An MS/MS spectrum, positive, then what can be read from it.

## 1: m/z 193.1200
+++ [>20%] | 193.1220 [C12H17O2+ precursor] 133.1011 [C10H13+ loss of C2H4O2] 105.0698 [C8H9+ loss of C4H8O2] 135.0438 [C8H7O2+ loss of C4H10] 147.1166 [C11H15+ loss of CH2O2] 95.0856 [C7H11+ loss of C5H6O2] 119.0855 [C9H11+ loss of C3H6O2] 107.0853 [C8H11+ loss of C4H6O2]
++ [5-20%] | 93.0698 [C7H9+ loss of C5H8O2] 109.1012 [C8H13+ loss of C4H4O2] 81.0699 [C6H9+ loss of C6H8O2] 175.1483 67.0545 [C5H7+ loss of C7H10O2] 151.1117 [C10H15O+ loss of C2H2O]
ID: Composition C12H17O2+; not identified further. Estimated probability 0.92. RT 7.2 min.

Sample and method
Source: Homo sapiens
Mass spectrometer: Q Exactive
Preparation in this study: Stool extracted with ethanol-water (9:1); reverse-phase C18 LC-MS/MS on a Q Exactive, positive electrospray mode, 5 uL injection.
Treatment: sleep restriction/sleep loss
Material: stool
Extract: ethanol-water (9:1)
Method: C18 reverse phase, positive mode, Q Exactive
Time: visit 1
Dataset: ONR Primary - Stool
Keywords: metabolomics, GNPS, Humans, Sleep
